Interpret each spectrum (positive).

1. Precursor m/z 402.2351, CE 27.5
72.0816;100 (C4H10N+)
232.1294;34 (C9H18N3O4+)
143.1180;30 (C7H15N2O+)
133.0610;28 (C4H9N2O3+)
171.1130;23 (C8H15N2O2+)
84.0815;17 (C5H10N+)
86.0972;15 (C5H12N+)
70.0660;14 (C4H8N+)
174.0449;13
147.0441;12 (C9H7O2+)
270.1815;12 (C13H24N3O3+)
85.0291;10 (C4H5O2+)
237.0281;8
98.9759;8
55.0552;8 (C4H7+)
219.0175;6
129.1026;6 (C6H13N2O+)
97.0290;6 (C5H5O2+)
84.0450;6 (C4H6NO+)
87.0560;5 (C3H7N2O+)
215.1028;4 (C9H15N2O4+)
56.9657;4
119.0495;4 (C8H7O+)
225.1589;4
384.0907;4
69.0343;4
147.0761;4
130.0501;3
110.9755;3
127.0396;3
81.0343;2
91.0549;2
110.0717;2
178.0504;2
116.9865;2
136.0760;2
Annotation: Likely formula C17H31N5O6 ([M+H]+, ion C17H32N5O6+). Estimated probability 0.94.
Ranked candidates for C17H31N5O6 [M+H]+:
CCC(C)C(N)C(=O)NCC(=O)NC(C(=O)NC(CC(N)=O)C(=O)O)C(C)C (in silico), p=10%
CC(C)CC(N)C(=O)NCC(=O)NC(C(=O)NC(CC(N)=O)C(=O)O)C(C)C (in silico), p=6%
something else, p=84%

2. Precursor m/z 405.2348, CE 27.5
187.1442;100 (C9H19N2O2+)
74.0608;98 (C3H8NO+)
86.0971;79 (C5H12N+)
191.1027;77 (C7H15N2O4+)
215.1391;40 (C10H19N2O3+)
84.0814;36 (C5H10N+)
101.0714;33 (C4H9N2O+)
56.0503;24 (C3H6N+)
387.2245;20 (C17H31N4O6+)
84.0450;19 (C4H6NO+)
173.0924;16 (C7H13N2O3+)
142.1229;14 (C8H16NO+)
58.0660;13 (C3H8N+)
143.1178;11 (C7H15N2O+)
316.1871;10 (C14H26N3O5+)
70.0660;9 (C4H8N+)
322.0926;8
126.0914;7 (C7H12NO+)
60.0452;7 (C2H6NO+)
129.1024;7 (C6H13N2O+)
387.1544;6
286.1754;6
86.0606;5 (C4H8NO+)
90.0554;5 (C3H8NO2+)
136.0756;5 (C8H10NO+)
102.0553;5 (C4H8NO2+)
72.0815;5 (C4H10N+)
110.0715;5 (C5H8N3+)
126.0551;4 (C6H8NO2+)
85.0290;4 (C4H5O2+)
280.1170;4
173.1282;4 (C8H17N2O2+)
201.0871;4
126.1278;4
226.1443;4
91.0547;4
Annotation: Likely formula C17H32N4O7 ([M+H]+, ion C17H33N4O7+). Estimated probability 0.99.

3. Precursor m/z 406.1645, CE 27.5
259.1113;100 (C11H19N2O3S+)
84.0451;25 (C4H6NO+)
156.0843;20 (C8H14NS+)
162.0221;20 (C5H8NO3S+)
116.0168;19 (C4H6NOS+)
76.0223;18 (C2H6NS+)
81.0706;17 (C6H9+)
174.0950;12 (C8H16NOS+)
98.0969;12 (C6H12N+)
156.1021;10 (C8H14NO2+)
58.9959;10 (C2H3S+)
157.0683;9 (C8H13OS+)
144.0116;9 (C5H6NO2S+)
179.0487;7 (C5H11N2O3S+)
130.0500;7 (C5H8NO3+)
113.0423;7 (C6H9S+)
86.9905;6 (C3H3OS+)
406.1649;6 (C16H28N3O7S+ precursor)
56.0504;5 (C3H6N+)
87.0270;5 (C4H7S+)
216.0692;5 (C9H14NO3S+)
331.1331;5 (C14H23N2O5S+)
102.0555;5 (C4H8NO2+)
99.0809;5 (C6H11O+)
86.0066;4 (C3H4NS+)
57.0343;4 (C3H5O+)
85.0114;4 (C4H5S+)
313.1220;4
130.0687;3
112.0398;3
129.0654;3
79.0549;3
95.0860;3
76.0399;2
Annotation: Likely formula C16H27N3O7S ([M+H]+, ion C16H28N3O7S+). Estimated probability 0.93.
Ranked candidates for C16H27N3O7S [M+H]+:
CCCC(CC=O)SCC(NC(=O)CCC(N)C(=O)O)C(=O)NCC(=O)O, p=30%
something else, p=70%

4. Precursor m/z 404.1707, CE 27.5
404.1704;100 (C21H26NO7+ precursor)
247.0842;16 (C13H13NO4+•)
318.0977;8 (C16H16NO6+)
386.1595;5
105.0704;5 (C8H9+)
336.1084;5 (C16H18NO7+)
81.0707;4 (C6H9+)
91.0549;4 (C7H7+)
222.0760;4 (C11H12NO4+)
356.1486;4
93.0704;4 (C7H9+)
79.0549;4 (C6H7+)
160.0759;3 (C10H10NO+)
131.0857;3 (C10H11+)
217.0734;3 (C12H11NO3+•)
288.0872;3 (C15H14NO5+)
314.1388;3 (C18H20NO4+)
216.0663;2 (C12H10NO3+)
109.0525;2 (C6H7NO+•)
192.0657;2 (C10H10NO3+)
67.0549;2 (C5H7+)
129.0700;2 (C10H9+)
146.0602;2 (C9H8NO+)
198.0916;2 (C13H12NO+)
84.0812;2 (C5H10N+)
107.0859;2 (C8H11+)
95.0495;2 (C6H7O+)
159.0808;2 (C11H11O+)
117.0704;2 (C9H9+)
133.1012;2 (C10H13+)
134.0602;2 (C8H8NO+)
374.1590;2
69.0344;1 (C4H5O+)
172.0759;1 (C11H10NO+)
184.0756;1 (C12H10NO+)
223.0837;1
Annotation: Composition C21H26NO7+; not identified further. Estimated probability 0.98.

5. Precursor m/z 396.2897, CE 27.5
396.2896;100 (C26H38NO2+ precursor)
121.0650;93 (C8H9O+)
282.1853;66 (C19H24NO+)
298.2166;47 (C20H28NO+)
162.1278;36 (C11H16N+)
93.0704;16 (C7H9+)
178.1591;10 (C12H20N+)
91.0547;7 (C7H7+)
103.0547;6 (C8H7+)
326.2117;6 (C21H28NO2+)
105.0704;4 (C8H9+)
81.0705;3
135.1168;3
284.2012;3
79.0551;2
107.0859;2
Annotation: Composition C26H38NO2+; not identified further. Estimated probability 1.00.

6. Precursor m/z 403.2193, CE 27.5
72.0816;100 (C4H10N+)
86.0971;46 (C5H12N+)
143.1181;26 (C7H15N2O+)
233.1134;23 (C9H17N2O5+)
171.1130;16 (C8H15N2O2+)
70.0660;9 (C4H8N+)
270.1814;8 (C13H24N3O3+)
55.0551;8 (C4H7+)
84.0815;7 (C5H10N+)
225.1597;5 (C12H21N2O2+)
84.0451;3
201.1237;3
129.1024;3
187.1446;3
215.1400;2
74.0610;2
56.0504;2
120.0812;2
229.1182;2
Annotation: Likely formula C17H30N4O7 ([M+H]+, ion C17H31N4O7+). Estimated probability 0.99.
Ranked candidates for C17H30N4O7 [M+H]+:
CC(C)CC(NC(=O)CN)C(=O)NC(C(=O)NC(CC(=O)O)C(=O)O)C(C)C (in silico), p=7%
CCC(C)C(NC(=O)CN)C(=O)NC(C(=O)NC(CC(=O)O)C(=O)O)C(C)C (in silico), p=4%
something else, p=89%

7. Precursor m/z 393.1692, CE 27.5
263.1062;100 (C10H19N2O4S+)
86.0607;31 (C4H8NO+)
147.0587;28 (C5H11N2OS+)
375.1585;23 (C16H27N2O6S+)
175.0424;21 (C7H11O3S+)
118.0325;19 (C4H8NOS+)
120.0811;14 (C8H10N+)
115.0871;9 (C5H11N2O+)
86.0971;9 (C5H12N+)
85.0291;8 (C4H5O2+)
174.0585;8 (C7H12NO2S+)
70.0660;7 (C4H8N+)
115.0393;6 (C5H7O3+)
192.0688;5
97.0290;5 (C5H5O2+)
233.1654;5 (C14H21N2O+)
84.0814;5 (C5H10N+)
72.0816;5 (C4H10N+)
76.0223;4 (C2H6NS+)
156.0477;4 (C7H10NOS+)
77.0063;4
69.0343;4
71.0613;3
157.0320;3
78.0380;3
98.0603;3
114.0554;3
142.0860;3
61.0115;3
72.0452;2
261.1592;2
129.1024;2
149.0743;2
133.0609;2
Annotation: Likely formula C16H28N2O7S ([M+H]+, ion C16H29N2O7S+). Estimated probability 0.94.

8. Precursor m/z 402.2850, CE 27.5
81.0706;100 (C6H9+)
269.1746;81
67.0551;81 (C5H7+)
93.0705;70 (C7H9+)
79.0549;59 (C6H7+)
91.0549;57 (C7H7+)
255.1599;53 (C14H23O4+)
105.0704;52 (C8H9+)
95.0862;49 (C7H11+)
107.0862;48 (C8H11+)
69.0706;44 (C5H9+)
275.2010;37 (C18H27O2+)
133.1010;37 (C10H13+)
55.0551;34 (C4H7+)
119.0859;31 (C9H11+)
70.0658;29
117.0701;27 (C9H9+)
131.0855;27 (C10H11+)
145.1009;26 (C11H13+)
135.1168;25 (C10H15+)
349.2368;25
98.0967;23
121.1015;23 (C9H13+)
83.0862;20 (C6H11+)
159.1170;20 (C12H15+)
177.1273;19 (C12H17O+)
71.0498;19 (C4H7O+)
84.0813;18
366.1702;18
109.1015;18 (C8H13+)
121.0652;18 (C8H9O+)
97.0656;17 (C6H9O+)
147.1168;17 (C11H15+)
107.0496;15 (C7H7O+)
257.1902;15 (C18H25O+)
149.1326;14 (C11H17+)
Annotation: Composition C21H40NO6+; not identified further. Estimated probability 1.00.

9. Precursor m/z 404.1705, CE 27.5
404.1703;100 (C21H26NO7+ precursor)
247.0840;17 (C13H13NO4+•)
318.0971;8
386.1588;6
105.0704;6 (C8H9+)
91.0549;5 (C7H7+)
93.0705;4 (C7H9+)
81.0706;4 (C6H9+)
222.0760;4 (C11H12NO4+)
336.1081;4 (C16H18NO7+)
288.0867;4 (C15H14NO5+)
79.0550;4 (C6H7+)
160.0757;4 (C10H10NO+)
314.1391;4 (C18H20NO4+)
356.1494;4 (C20H22NO5+)
131.0858;3 (C10H11+)
217.0731;2 (C12H11NO3+•)
223.0837;2 (C11H13NO4+•)
246.0775;2 (C13H12NO4+)
192.0659;2 (C10H10NO3+)
146.0606;2 (C9H8NO+)
98.0973;2 (C6H12N+)
109.0523;2 (C6H7NO+•)
133.1012;2 (C10H13+)
134.0597;2 (C8H8NO+)
216.0661;2 (C12H10NO3+)
272.0925;2 (C15H14NO4+)
119.0857;1 (C9H11+)
143.0856;1 (C11H11+)
159.0809;1 (C11H11O+)
67.0549;1 (C5H7+)
85.0289;1 (C4H5O2+)
129.0700;1 (C10H9+)
55.0186;1 (C3H3O+)
84.0814;1 (C5H10N+)
117.0701;1 (C9H9+)
Annotation: Composition C21H26NO7+; not identified further. Estimated probability 0.98.

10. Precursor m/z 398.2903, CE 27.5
135.1170;100 (C10H15+)
93.0705;90 (C7H9+)
107.0861;51 (C8H11+)
183.1017;22 (C10H15O3+)
109.1016;19 (C8H13+)
247.1698;18
85.0654;17 (C5H9O+)
91.0548;16 (C7H7+)
119.0859;15 (C9H11+)
79.0549;14 (C6H7+)
105.0704;13 (C8H9+)
95.0861;11 (C7H11+)
81.0706;10 (C6H9+)
69.0707;9 (C5H9+)
147.1170;9 (C11H15+)
165.0914;9 (C10H13O2+)
137.0962;8 (C9H13O+)
67.0550;8 (C5H7+)
145.1013;7 (C11H13+)
84.0814;7
83.0861;7 (C6H11+)
70.0658;7
231.1385;7
55.0551;6 (C4H7+)
121.0651;6 (C8H9O+)
133.1016;6 (C10H13+)
201.1643;5 (C15H21+)
71.0499;5 (C4H7O+)
151.1122;5 (C10H15O+)
121.1014;5 (C9H13+)
85.0290;5 (C4H5O2+)
249.1482;5
95.0497;4 (C6H7O+)
173.1329;4 (C13H17+)
147.0804;4 (C10H11O+)
159.1166;4
Annotation: Composition C22H40NO5+; not identified further. Estimated probability 1.00.

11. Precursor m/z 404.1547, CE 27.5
91.0548;100 (C7H7+)
193.0861;53 (C11H13O3+)
211.0966;23 (C11H15O4+)
86.0971;14
70.0660;10
84.0815;7
137.0598;7 (C8H9O2+)
141.0183;5 (C6H5O4+)
187.1440;5
188.1478;5
57.0344;4 (C3H5O+)
74.0608;4
72.0816;4
129.1024;4
85.0290;4
120.0811;3
110.0716;3
369.1174;3
75.0448;2
95.0133;2
84.0450;2
101.0712;2
Annotation: Likely formula C17H22O10 ([M+NH4]+, ion C17H26NO10+). Estimated probability 0.95.
Ranked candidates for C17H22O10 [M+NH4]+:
O=C(Cc1ccccc1)OCC(CO)OC1OC(C(=O)O)C(O)C(O)C1O (in silico), p=7%
O=C(Cc1ccccc1)OCC(O)COC1OC(C(=O)O)C(O)C(O)C1O (in silico), p=4%
something else, p=89%

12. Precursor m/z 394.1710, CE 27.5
232.1181;100 (C10H18NO5+)
142.0864;27 (C7H12NO2+)
188.0918;22 (C8H14NO4+)
394.1705;20 (C16H28NO10+ precursor)
124.0759;17 (C7H10NO+)
98.0606;15 (C5H8NO+)
97.0290;15 (C5H5O2+)
85.0291;14 (C4H5O2+)
69.0343;10 (C4H5O+)
115.0394;7 (C5H7O3+)
74.0608;5 (C3H8NO+)
114.0555;5 (C5H8NO2+)
133.0497;5 (C5H9O4+)
87.0447;5 (C4H7O2+)
61.0293;3
57.0344;3
81.0343;3
96.0450;2
84.0451;2
127.0393;2
Annotation: Likely formula C16H27NO10 ([M+H]+, ion C16H28NO10+). Likely class: Organooxygen compounds. Estimated probability 0.81.
Ranked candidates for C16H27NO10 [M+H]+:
CC(C)C(C#N)OC1OC(COC2OCC(O)(CO)C2O)C(O)C(O)C1O, p=27%
something else, p=73%

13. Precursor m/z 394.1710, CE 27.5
232.1180;100 (C10H18NO5+)
97.0289;24 (C5H5O2+)
85.0291;16 (C4H5O2+)
394.1706;14 (C16H28NO10+ precursor)
120.0810;13 (C8H10N+)
69.0343;8 (C4H5O+)
214.1074;7 (C10H16NO4+)
72.0815;7 (C4H10N+)
124.0760;7 (C7H10NO+)
100.0762;6 (C5H10NO+)
84.0815;6 (C5H10N+)
160.0605;5 (C6H10NO4+)
219.1492;5
70.0659;4 (C4H8N+)
84.0450;4 (C4H6NO+)
57.0707;4 (C4H9+)
115.0392;4 (C5H7O3+)
86.0971;4
114.0552;4
103.0394;3
130.0501;3
129.1023;3
81.0342;3
133.0497;3
127.0394;2
87.0448;2
145.0496;2
109.0289;2
247.1462;2
Annotation: Likely formula C16H27NO10 ([M+H]+, ion C16H28NO10+). Estimated probability 0.80.
Ranked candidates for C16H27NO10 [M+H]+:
CC(C)C(C#N)OC1OC(COC2OCC(O)(CO)C2O)C(O)C(O)C1O, p=26%
something else, p=74%

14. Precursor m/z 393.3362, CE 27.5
127.0393;100 (C6H7O3+)
393.3367;50 (C25H45O3+ precursor)
109.0288;46 (C6H5O2+)
57.0708;23 (C4H9+)
71.0864;23 (C5H11+)
81.0342;14 (C5H5O+)
85.1019;14 (C6H13+)
253.1804;13 (C15H25O3+)
267.1962;12 (C16H27O3+)
55.0187;11 (C3H3O+)
281.2110;10
183.1015;9 (C10H15O3+)
239.1644;9 (C14H23O3+)
115.0393;9 (C5H7O3+)
309.2424;8 (C19H33O3+)
197.1176;8 (C11H17O3+)
337.2733;8
211.1331;8 (C12H19O3+)
225.1487;8 (C13H21O3+)
295.2274;7 (C18H31O3+)
169.0863;7 (C9H13O3+)
53.0396;6 (C4H5+)
323.2579;6
141.0548;6 (C7H9O3+)
57.0343;5 (C3H5O+)
55.0552;4
69.0706;4
83.0862;4
123.0446;3
97.1016;2
155.0702;2
99.1172;2
Annotation: Composition C25H45O3+; not identified further. Estimated probability 0.99.

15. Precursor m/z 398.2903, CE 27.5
265.1803;100 (C16H25O3+)
165.0912;56 (C10H13O2+)
229.1591;35
247.1695;31
95.0862;28 (C7H11+)
119.0859;26 (C9H11+)
105.0702;25 (C8H9+)
93.0704;18 (C7H9+)
67.0550;17 (C5H7+)
81.0705;16 (C6H9+)
109.0652;15 (C7H9O+)
109.1017;14 (C8H13+)
91.0546;13 (C7H7+)
79.0550;13 (C6H7+)
84.0816;13
175.1484;12 (C13H19+)
121.0651;11 (C8H9O+)
107.0861;11 (C8H11+)
201.1637;11 (C15H21+)
70.0659;11
137.0963;10 (C9H13O+)
145.1014;10 (C11H13+)
282.2210;10
283.0835;9
95.0497;9 (C6H7O+)
135.0802;9 (C9H11O+)
69.0707;8 (C5H9+)
55.0551;8 (C4H7+)
121.1016;8 (C9H13+)
147.0806;7 (C10H11O+)
117.0701;7 (C9H9+)
72.0814;6
282.0858;6
161.0960;5 (C11H13O+)
187.1133;5 (C13H15O+)
249.1478;5
Annotation: Composition C22H40NO5+; not identified further. Estimated probability 0.91.
Ranked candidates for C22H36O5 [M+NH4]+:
CCC(C)(C)C(=O)OC1CC2OC1C(C1(O)CCCC1)C2C1(O)CCCC1, p=7%
Limaprost, CCCCC(C)CC(O)C=CC1C(O)CC(=O)C1CCCCC=CC(=O)O, p=3%
CCC(C)(C)C(=O)OC1CC2(C3(O)CCCC3)CC(C3(O)CCCC3)C1O2, p=3%
something else, p=87%

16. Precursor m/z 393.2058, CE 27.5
179.0340;100 (C9H7O4+)
217.0860;29 (C13H13O3+)
337.1435;28 (C21H21O4+)
235.0966;22 (C13H15O4+)
281.0809;16 (C17H13O4+)
65.0394;12 (C5H5+)
93.0341;11 (C6H5O+)
393.2059;11 (C25H29O4+ precursor)
161.0232;10 (C9H5O3+)
89.0603;6
57.0707;2
133.0862;2
Annotation: Composition C25H29O4+; not identified further. Estimated probability 0.98.

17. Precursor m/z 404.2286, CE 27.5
207.1383;100 (C13H19O2+)
225.1489;27 (C13H21O3+)
161.1328;18 (C12H17+)
189.1277;18 (C13H17O+)
135.1171;17 (C10H15+)
95.0862;14 (C7H11+)
123.0808;13 (C8H11O+)
119.0859;10 (C9H11+)
105.0705;9 (C8H9+)
85.0292;8 (C4H5O2+)
147.1172;6 (C11H15+)
133.1016;6 (C10H13+)
149.0964;6 (C10H13O+)
179.1431;5
151.0757;5
93.0705;5 (C7H9+)
107.0862;5 (C8H11+)
133.0652;5 (C9H9O+)
81.0707;4 (C6H9+)
121.1018;3 (C9H13+)
171.1172;3 (C13H15+)
69.0344;3 (C4H5O+)
161.0965;3
67.0550;2 (C5H7+)
91.0549;2 (C7H7+)
97.0288;2 (C5H5O2+)
Annotation: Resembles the [M+NH4]+ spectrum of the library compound (CC(=O)CCC1=C(C)C(OC2OC(CO)C(O)C(O)C2O)C(O)CC1(C)C, m/z 406.2435); the precursor differs by -H2. (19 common, 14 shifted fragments) Likely C19H30O8, observed as [M+NH4]+. Treat the relationship as a lead only.

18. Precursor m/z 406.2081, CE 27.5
163.1119;100 (C11H15O+)
227.1279;97 (C12H19O4+)
107.0860;75 (C8H11+)
191.1068;72 (C12H15O2+)
105.0703;71 (C8H9+)
209.1174;67 (C12H17O3+)
181.1225;50 (C11H17O2+)
145.1012;34 (C11H13+)
93.0705;33 (C7H9+)
121.1015;29 (C9H13+)
119.0860;25 (C9H11+)
121.0651;23 (C8H9O+)
99.0447;19 (C5H7O2+)
135.1172;19 (C10H15+)
70.0660;18
85.0290;17 (C4H5O2+)
84.0815;17
79.0549;16 (C6H7+)
81.0706;16 (C6H9+)
86.0972;14
67.0552;14 (C5H7+)
91.0549;13 (C7H7+)
69.0343;9 (C4H5O+)
173.0968;9 (C12H13O+)
308.1124;9
55.0552;8 (C4H7+)
95.0497;8 (C6H7O+)
122.0604;8
98.0970;7
95.0861;7 (C7H11+)
120.0809;7
109.0652;7 (C7H9O+)
71.0500;7 (C4H7O+)
136.0619;7
97.0654;6 (C6H9O+)
131.0858;6 (C10H11+)
Annotation: Composition C18H32NO9+; not identified further. Estimated probability 1.00.

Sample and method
Organism listed for the study: Sedum alfredii
Mass spectrometer: Q Exactive
Data set: Reference metabolome of Sedum alfredii, several tissues, redundant spectra removed
